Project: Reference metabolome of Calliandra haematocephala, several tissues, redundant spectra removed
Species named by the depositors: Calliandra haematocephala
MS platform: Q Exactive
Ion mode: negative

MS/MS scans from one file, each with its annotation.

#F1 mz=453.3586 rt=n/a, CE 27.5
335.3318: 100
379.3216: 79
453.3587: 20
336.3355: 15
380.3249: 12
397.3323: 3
Composition C27H49O5-; not identified further.
Fragment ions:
  453.3587 precursor
  379.3216 C24H43O3- (C3H6O2 lost)
  335.3318 C23H43O-

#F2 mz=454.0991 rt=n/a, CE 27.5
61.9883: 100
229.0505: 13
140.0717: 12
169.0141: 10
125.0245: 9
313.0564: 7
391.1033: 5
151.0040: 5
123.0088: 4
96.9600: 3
Precursor ion composition C19H20NO12-; no structure assigned.
Fragment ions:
  313.0564 C13H13O9-
  229.0505 C13H9O4-
  169.0141 C7H5O5-
  140.0717 C7H10NO2-
  125.0245 C6H5O3-

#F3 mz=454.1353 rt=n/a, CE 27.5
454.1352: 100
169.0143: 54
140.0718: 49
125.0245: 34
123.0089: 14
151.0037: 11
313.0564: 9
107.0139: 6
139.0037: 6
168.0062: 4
Best formula C20H25NO11 as [M-H]-; not identified further.
Fragment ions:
  454.1352 precursor
  313.0564 C13H13O9-
  169.0143 C7H5O5-
  140.0718 C7H10NO2-
  125.0245 C6H5O3-

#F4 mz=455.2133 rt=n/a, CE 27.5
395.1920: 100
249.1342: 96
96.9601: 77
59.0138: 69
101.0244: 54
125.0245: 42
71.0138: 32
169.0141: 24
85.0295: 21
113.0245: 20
Likely formula C17H32O10 ([M+CH3COO]-, ion C19H35O12-). Class: Fatty Acyls.
Chance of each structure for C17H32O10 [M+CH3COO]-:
  CCCC(C)OC1OC(COC2OC(C)C(O)C(O)C2O)C(O)C(O)C1O, p=11%
  CCC(C)COC1OC(COC2OC(C)C(O)C(O)C2O)C(O)C(O)C1O, p=5%
  other, p=84%
Fragment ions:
  395.1920 C17H31O10- (C2H4O2 lost)
  249.1342 C11H21O6-
  169.0141 C7H5O5-
  125.0245 C6H5O3-
  113.0245 C5H5O3-
  101.0244 C4H5O3-
  85.0295 C4H5O2-
  71.0138 C3H3O2-
  59.0138 C2H3O2-

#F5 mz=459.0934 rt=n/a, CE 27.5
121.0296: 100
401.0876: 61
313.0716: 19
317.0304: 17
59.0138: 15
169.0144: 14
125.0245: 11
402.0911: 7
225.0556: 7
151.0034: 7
Likely formula C22H20O11 ([M-H]-, ion C22H19O11-).
Fragment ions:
  401.0876 C20H17O9- (C2H2O2 lost)
  317.0304 C15H9O8-
  313.0716 C17H13O6-
  225.0556 C14H9O3-
  169.0144 C7H5O5-
  125.0245 C6H5O3-
  121.0296 C7H5O2-
  59.0138 C2H3O2-

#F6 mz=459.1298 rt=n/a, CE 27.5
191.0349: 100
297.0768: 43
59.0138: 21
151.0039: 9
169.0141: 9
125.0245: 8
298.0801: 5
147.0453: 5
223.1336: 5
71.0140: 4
Likely formula C23H24O10 ([M-H]-, ion C23H23O10-). Class: Benzopyrans.
Fragment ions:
  297.0768 C17H13O5-
  191.0349 C10H7O4-
  169.0141 C7H5O5-
  147.0453 C9H7O2-
  125.0245 C6H5O3-
  71.0140 C3H3O2-
  59.0138 C2H3O2-

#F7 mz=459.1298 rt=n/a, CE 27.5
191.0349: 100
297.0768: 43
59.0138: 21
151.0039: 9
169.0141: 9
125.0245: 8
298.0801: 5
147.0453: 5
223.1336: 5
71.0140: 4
Likely formula C23H24O10 ([M-H]-, ion C23H23O10-). Class: Benzopyrans.
Fragment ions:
  297.0768 C17H13O5-
  191.0349 C10H7O4-
  169.0141 C7H5O5-
  147.0453 C9H7O2-
  125.0245 C6H5O3-
  71.0140 C3H3O2-
  59.0138 C2H3O2-

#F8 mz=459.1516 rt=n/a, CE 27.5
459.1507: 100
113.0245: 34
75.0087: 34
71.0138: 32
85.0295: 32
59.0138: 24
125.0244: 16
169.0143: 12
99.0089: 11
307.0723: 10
Likely formula C20H28O12 ([M-H]-, ion C20H27O12-). Class: Organooxygen compounds.
Fragment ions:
  459.1507 precursor
  169.0143 C7H5O5-
  125.0244 C6H5O3-
  113.0245 C5H5O3-
  99.0089 C4H3O3-
  85.0295 C4H5O2-
  75.0087 C2H3O3-
  71.0138 C3H3O2-
  59.0138 C2H3O2-

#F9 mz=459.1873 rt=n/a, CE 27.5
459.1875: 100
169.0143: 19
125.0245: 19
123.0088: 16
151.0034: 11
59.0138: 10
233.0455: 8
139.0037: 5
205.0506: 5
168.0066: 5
Likely formula C21H32O11 ([M-H]-, ion C21H31O11-).
Fragment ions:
  459.1875 precursor
  233.0455 C12H9O5-
  205.0506 C11H9O4-
  169.0143 C7H5O5-
  168.0066 C7H4O5-•
  125.0245 C6H5O3-
  59.0138 C2H3O2-

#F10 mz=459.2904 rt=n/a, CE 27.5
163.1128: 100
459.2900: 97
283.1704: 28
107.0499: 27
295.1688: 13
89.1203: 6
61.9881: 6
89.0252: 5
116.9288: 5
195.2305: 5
Likely formula C31H40O3 ([M-H]-, ion C31H39O3-). Class: Benzene and substituted derivatives.
Chance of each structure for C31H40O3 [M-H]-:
  Cc1cc(Cc2cc(C)cc(C(C)(C)C)c2O)c(O)c(Cc2cc(C)cc(C(C)(C)C)c2O)c1, p=48%
  CCCCc1cc(C)cc(Cc2cc(C)cc(Cc3cc(C)cc(CCCC)c3O)c2O)c1O, p=5%
  other, p=47%
Fragment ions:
  459.2900 precursor
  283.1704 C19H23O2-
  163.1128 C11H15O-
  107.0499 C7H7O-
  89.0252 C3H5O3-

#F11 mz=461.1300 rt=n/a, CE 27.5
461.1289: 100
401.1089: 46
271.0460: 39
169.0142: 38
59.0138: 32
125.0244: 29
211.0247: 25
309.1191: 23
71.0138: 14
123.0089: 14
Composition C19H25O13-; not identified further.
Fragment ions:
  461.1289 precursor
  401.1089 C17H21O11- (C2H4O2 lost)
  309.1191 C12H21O9-
  271.0460 C11H11O8-
  211.0247 C9H7O6-
  169.0142 C7H5O5-
  125.0244 C6H5O3-
  71.0138 C3H3O2-
  59.0138 C2H3O2-

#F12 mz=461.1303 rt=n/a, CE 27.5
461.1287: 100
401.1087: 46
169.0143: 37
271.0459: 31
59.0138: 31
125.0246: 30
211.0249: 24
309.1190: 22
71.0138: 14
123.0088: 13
Composition C19H25O13-; not identified further.
Fragment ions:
  461.1287 precursor
  401.1087 C17H21O11- (C2H4O2 lost)
  309.1190 C12H21O9-
  271.0459 C11H11O8-
  211.0249 C9H7O6-
  169.0143 C7H5O5-
  125.0246 C6H5O3-
  71.0138 C3H3O2-
  59.0138 C2H3O2-

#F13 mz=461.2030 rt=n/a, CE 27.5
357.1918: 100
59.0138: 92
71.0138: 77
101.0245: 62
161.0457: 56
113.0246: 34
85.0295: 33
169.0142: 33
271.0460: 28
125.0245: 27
Likely formula C21H34O11 ([M-H]-, ion C21H33O11-).
Fragment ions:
  357.1918 C18H29O7-
  271.0460 C11H11O8-
  169.0142 C7H5O5-
  161.0457 C6H9O5-
  125.0245 C6H5O3-
  113.0246 C5H5O3-
  101.0245 C4H5O3-
  85.0295 C4H5O2-
  71.0138 C3H3O2-
  59.0138 C2H3O2-

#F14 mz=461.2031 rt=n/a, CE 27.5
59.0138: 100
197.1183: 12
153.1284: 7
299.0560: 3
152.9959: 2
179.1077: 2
Composition C21H33O11-; not identified further.
Fragment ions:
  197.1183 C11H17O3-
  153.1284 C10H17O-
  59.0138 C2H3O2-

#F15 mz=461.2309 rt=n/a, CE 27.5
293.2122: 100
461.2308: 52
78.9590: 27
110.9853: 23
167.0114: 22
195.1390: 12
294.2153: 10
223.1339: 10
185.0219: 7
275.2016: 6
Composition C22H38O8P-; not identified further. Class: Glycerophospholipids.
Fragment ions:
  461.2308 precursor
  293.2122 C18H29O3-
  275.2016 C18H27O2-
  223.1339 C13H19O3-
  195.1390 C12H19O2-
  185.0219 C4H10O6P-
  167.0114 C4H8O5P-
  110.9853 CH4O4P-
  78.9590 O3P-

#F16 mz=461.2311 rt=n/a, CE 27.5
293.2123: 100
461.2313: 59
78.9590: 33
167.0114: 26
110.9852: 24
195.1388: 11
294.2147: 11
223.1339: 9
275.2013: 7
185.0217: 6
Composition C22H38O8P-; not identified further. Class: Glycerophospholipids.
Fragment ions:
  461.2313 precursor
  293.2123 C18H29O3-
  275.2013 C18H27O2-
  223.1339 C13H19O3-
  195.1388 C12H19O2-
  185.0217 C4H10O6P-
  167.0114 C4H8O5P-
  110.9852 CH4O4P-
  78.9590 O3P-

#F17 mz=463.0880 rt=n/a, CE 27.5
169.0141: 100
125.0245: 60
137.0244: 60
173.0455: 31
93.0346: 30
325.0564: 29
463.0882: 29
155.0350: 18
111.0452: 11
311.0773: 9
Composition C21H19O12-; not identified further. Class: Organooxygen compounds.
Fragment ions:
  463.0882 precursor
  325.0564 C14H13O9-
  311.0773 C14H15O8-
  173.0455 C7H9O5-
  169.0141 C7H5O5-
  155.0350 C7H7O4-
  137.0244 C7H5O3-
  125.0245 C6H5O3-
  111.0452 C6H7O2-
  93.0346 C6H5O-

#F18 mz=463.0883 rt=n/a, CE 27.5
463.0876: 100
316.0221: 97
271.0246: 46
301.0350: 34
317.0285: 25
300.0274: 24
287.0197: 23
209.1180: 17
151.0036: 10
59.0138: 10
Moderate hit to Myricitrin, CC1OC(Oc2c(-c3cc(O)c(O)c(O)c3)oc3cc(O)cc(O)c3c2=O)C(O)C(O)C1O; C21H20O12 as [M-H]-. The formula is firmer than the structure. Class: Phenylpropanoids and polyketides > Flavonoids.
Fragment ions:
  463.0876 precursor
  316.0221 C15H8O8-•
  300.0274 C15H8O7-•

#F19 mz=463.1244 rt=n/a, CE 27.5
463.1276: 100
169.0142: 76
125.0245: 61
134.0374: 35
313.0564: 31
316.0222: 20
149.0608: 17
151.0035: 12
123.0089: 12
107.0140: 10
Composition C22H23O11-; not identified further.
Fragment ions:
  463.1276 precursor
  316.0222 C15H8O8-•
  313.0564 C13H13O9-
  169.0142 C7H5O5-
  149.0608 C9H9O2-
  134.0374 C8H6O2-•
  125.0245 C6H5O3-

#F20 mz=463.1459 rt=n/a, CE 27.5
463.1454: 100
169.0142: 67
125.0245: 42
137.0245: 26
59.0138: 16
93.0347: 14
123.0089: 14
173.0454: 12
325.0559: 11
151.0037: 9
Composition C19H27O13-; not identified further.
Fragment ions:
  463.1454 precursor
  173.0454 C7H9O5-
  169.0142 C7H5O5-
  137.0245 C7H5O3-
  125.0245 C6H5O3-
  93.0347 C6H5O-
  59.0138 C2H3O2-

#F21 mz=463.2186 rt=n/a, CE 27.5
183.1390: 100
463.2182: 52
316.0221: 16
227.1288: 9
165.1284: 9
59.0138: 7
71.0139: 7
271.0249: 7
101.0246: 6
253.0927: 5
Likely formula C21H36O11 ([M-H]-, ion C21H35O11-).
Fragment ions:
  463.2182 precursor
  253.0927 C9H17O8-
  227.1288 C12H19O4-
  183.1390 C11H19O2-
  165.1284 C11H17O-
  101.0246 C4H5O3-
  71.0139 C3H3O2-
  59.0138 C2H3O2-

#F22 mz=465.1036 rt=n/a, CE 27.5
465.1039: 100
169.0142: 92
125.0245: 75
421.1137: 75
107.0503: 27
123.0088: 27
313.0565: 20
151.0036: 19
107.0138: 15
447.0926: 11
Likely formula C21H22O12 ([M-H]-, ion C21H21O12-).
Fragment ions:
  465.1039 precursor
  447.0926 C21H19O11- (H2O lost)
  421.1137 C20H21O10- (CO2 lost)
  313.0565 C13H13O9-
  169.0142 C7H5O5-
  125.0245 C6H5O3-
  107.0503 C7H7O-

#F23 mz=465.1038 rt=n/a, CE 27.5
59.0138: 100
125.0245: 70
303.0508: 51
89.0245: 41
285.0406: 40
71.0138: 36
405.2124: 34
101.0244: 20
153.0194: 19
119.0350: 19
Composition C21H21O12-; not identified further. Class: Flavonoids.
Fragment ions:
  303.0508 C15H11O7-
  285.0406 C15H9O6-
  153.0194 C7H5O4-
  125.0245 C6H5O3-
  119.0350 C4H7O4-
  101.0244 C4H5O3-
  89.0245 C3H5O3-
  71.0138 C3H3O2-
  59.0138 C2H3O2-

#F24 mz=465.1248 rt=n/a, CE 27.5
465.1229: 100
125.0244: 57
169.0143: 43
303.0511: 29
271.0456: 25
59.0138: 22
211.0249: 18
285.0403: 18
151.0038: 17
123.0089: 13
Composition C18H25O14-; not identified further.
Fragment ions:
  465.1229 precursor
  303.0511 C15H11O7-
  285.0403 C15H9O6-
  271.0456 C11H11O8-
  211.0249 C9H7O6-
  169.0143 C7H5O5-
  125.0244 C6H5O3-
  59.0138 C2H3O2-

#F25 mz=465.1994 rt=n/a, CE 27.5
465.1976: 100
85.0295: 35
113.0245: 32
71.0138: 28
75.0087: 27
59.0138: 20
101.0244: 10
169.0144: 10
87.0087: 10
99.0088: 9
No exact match. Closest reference: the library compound, CC1(C)C2CC=C(COC3OC(COC4OCC(O)(CO)C4O)C(O)C(O)C3O)C1C2 ([M+HCOO]- 491.2134), shifted by -26.0157 (-C2H2). Likely C19H32O10, observed as [M+HCOO]-. Treat the relationship as a lead only.
Fragment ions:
  465.1976 precursor
  113.0245 C5H5O3-
  101.0244 C4H5O3-
  99.0088 C4H3O3-
  87.0087 C3H3O3-
  85.0295 C4H5O2-
  75.0087 C2H3O3-
  71.0138 C3H3O2-
  59.0138 C2H3O2-

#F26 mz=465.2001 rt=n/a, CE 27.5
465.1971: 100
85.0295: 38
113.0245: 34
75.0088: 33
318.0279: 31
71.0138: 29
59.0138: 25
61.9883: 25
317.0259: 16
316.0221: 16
Composition C20H33O12-; not identified further.
Fragment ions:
  465.1971 precursor
  113.0245 C5H5O3-
  85.0295 C4H5O2-
  75.0088 C2H3O3-
  71.0138 C3H3O2-
  59.0138 C2H3O2-

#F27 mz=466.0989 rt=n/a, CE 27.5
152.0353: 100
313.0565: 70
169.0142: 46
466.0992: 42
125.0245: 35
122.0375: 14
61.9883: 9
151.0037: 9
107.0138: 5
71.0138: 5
Composition C20H20NO12-; not identified further. Class: Benzene and substituted derivatives.
Fragment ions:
  466.0992 precursor
  313.0565 C13H13O9-
  169.0142 C7H5O5-
  152.0353 C7H6NO3-
  125.0245 C6H5O3-
  122.0375 C7H6O2-•
  71.0138 C3H3O2-

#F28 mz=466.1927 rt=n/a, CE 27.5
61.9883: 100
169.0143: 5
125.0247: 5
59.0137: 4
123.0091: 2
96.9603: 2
Precursor ion composition C19H32NO12-; no structure assigned.
Fragment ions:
  169.0143 C7H5O5-
  125.0247 C6H5O3-

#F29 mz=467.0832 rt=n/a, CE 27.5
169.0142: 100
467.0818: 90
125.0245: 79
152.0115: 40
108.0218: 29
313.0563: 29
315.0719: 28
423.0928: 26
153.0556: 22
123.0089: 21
Likely formula C20H20O13 ([M-H]-, ion C20H19O13-).
Fragment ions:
  467.0818 precursor
  423.0928 C19H19O11- (CO2 lost)
  315.0719 C13H15O9-
  313.0563 C13H13O9-
  169.0142 C7H5O5-
  153.0556 C8H9O3-
  152.0115 C7H4O4-•
  125.0245 C6H5O3-
  108.0218 C6H4O2-•

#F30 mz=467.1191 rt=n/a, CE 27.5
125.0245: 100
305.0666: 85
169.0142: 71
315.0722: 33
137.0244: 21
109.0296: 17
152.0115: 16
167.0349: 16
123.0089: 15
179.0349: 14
Likely formula C21H24O12 ([M-H]-, ion C21H23O12-). Class: Flavonoids.
Fragment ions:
  315.0722 C13H15O9-
  305.0666 C15H13O7-
  179.0349 C9H7O4-
  169.0142 C7H5O5-
  167.0349 C8H7O4-
  152.0115 C7H4O4-•
  137.0244 C7H5O3-
  125.0245 C6H5O3-
  109.0296 C6H5O2-

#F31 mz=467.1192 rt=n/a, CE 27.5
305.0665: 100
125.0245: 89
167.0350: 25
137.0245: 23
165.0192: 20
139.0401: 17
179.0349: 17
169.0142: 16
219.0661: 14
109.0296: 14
Likely formula C21H24O12 ([M-H]-, ion C21H23O12-). Class: Flavonoids.
Fragment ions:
  305.0665 C15H13O7-
  219.0661 C12H11O4-
  179.0349 C9H7O4-
  169.0142 C7H5O5-
  167.0350 C8H7O4-
  165.0192 C8H5O4-
  139.0401 C7H7O3-
  137.0245 C7H5O3-
  125.0245 C6H5O3-
  109.0296 C6H5O2-

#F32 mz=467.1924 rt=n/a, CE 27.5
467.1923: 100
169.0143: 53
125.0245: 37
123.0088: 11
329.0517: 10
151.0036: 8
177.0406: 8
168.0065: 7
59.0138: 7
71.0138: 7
Likely formula C23H32O10 ([M-H]-, ion C23H31O10-).
Fragment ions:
  467.1923 precursor
  329.0517 C13H13O10-
  177.0406 C6H9O6-
  169.0143 C7H5O5-
  168.0065 C7H4O5-•
  125.0245 C6H5O3-
  71.0138 C3H3O2-
  59.0138 C2H3O2-

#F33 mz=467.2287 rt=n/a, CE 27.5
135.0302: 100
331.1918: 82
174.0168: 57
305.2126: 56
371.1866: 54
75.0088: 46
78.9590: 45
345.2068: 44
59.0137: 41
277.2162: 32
Composition C24H35O9-; not identified further.
Fragment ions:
  371.1866 C22H27O5- (C2H8O4 lost)
  345.2068 C21H29O4-
  331.1918 C20H27O4-
  305.2126 C19H29O3-
  174.0168 C6H6O6-•
  135.0302 C4H7O5-
  75.0088 C2H3O3-
  59.0137 C2H3O2-

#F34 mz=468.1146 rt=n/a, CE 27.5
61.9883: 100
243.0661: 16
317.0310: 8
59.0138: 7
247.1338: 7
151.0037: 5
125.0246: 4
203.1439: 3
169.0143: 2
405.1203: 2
The ion is best explained as C20H22NO12-.
Fragment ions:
  317.0310 C15H9O8-
  247.1338 C15H19O3-
  243.0661 C14H11O4-
  125.0246 C6H5O3-
  59.0138 C2H3O2-

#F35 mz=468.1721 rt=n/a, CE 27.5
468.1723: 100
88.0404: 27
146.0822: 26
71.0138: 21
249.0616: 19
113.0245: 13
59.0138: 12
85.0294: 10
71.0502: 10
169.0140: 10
Composition C18H30NO13-; not identified further.
Fragment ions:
  468.1723 precursor
  249.0616 C9H13O8-
  169.0140 C7H5O5-
  146.0822 C6H12NO3-
  113.0245 C5H5O3-
  88.0404 C3H6NO2-
  85.0294 C4H5O2-
  71.0502 C4H7O-
  71.0138 C3H3O2-
  59.0138 C2H3O2-

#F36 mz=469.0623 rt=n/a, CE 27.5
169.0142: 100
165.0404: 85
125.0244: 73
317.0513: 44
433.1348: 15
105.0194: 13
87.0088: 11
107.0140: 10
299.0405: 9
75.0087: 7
Likely formula C19H18O14 ([M-H]-, ion C19H17O14-).
Chance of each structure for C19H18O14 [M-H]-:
  O=C(OCC(O)C(O)C(OC(=O)c1cc(O)c(O)c(O)c1)C(=O)O)c1cc(O)c(O)c(O)c1 (in silico), p=13%
  O=C(OCC(O)C(OC(=O)c1cc(O)c(O)c(O)c1)C(O)C(=O)O)c1cc(O)c(O)c(O)c1 (in silico), p=4%
  other, p=83%
Fragment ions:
  317.0513 C12H13O10-
  299.0405 C12H11O9-
  169.0142 C7H5O5-
  165.0404 C5H9O6-
  125.0244 C6H5O3-
  105.0194 C3H5O4-
  87.0088 C3H3O3-
  75.0087 C2H3O3-

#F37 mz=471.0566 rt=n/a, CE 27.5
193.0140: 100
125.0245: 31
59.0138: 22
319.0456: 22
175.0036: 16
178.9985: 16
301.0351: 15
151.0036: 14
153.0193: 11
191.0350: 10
Likely formula C22H16O12 ([M-H]-, ion C22H15O12-).
Fragment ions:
  319.0456 C15H11O8-
  301.0351 C15H9O7-
  193.0140 C9H5O5-
  191.0350 C10H7O4-
  153.0193 C7H5O4-
  125.0245 C6H5O3-
  59.0138 C2H3O2-

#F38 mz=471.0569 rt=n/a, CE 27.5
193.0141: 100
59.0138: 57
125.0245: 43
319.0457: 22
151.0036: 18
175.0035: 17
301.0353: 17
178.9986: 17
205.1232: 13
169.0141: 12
Likely formula C22H16O12 ([M-H]-, ion C22H15O12-).
Fragment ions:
  319.0457 C15H11O8-
  301.0353 C15H9O7-
  193.0141 C9H5O5-
  169.0141 C7H5O5-
  125.0245 C6H5O3-
  59.0138 C2H3O2-
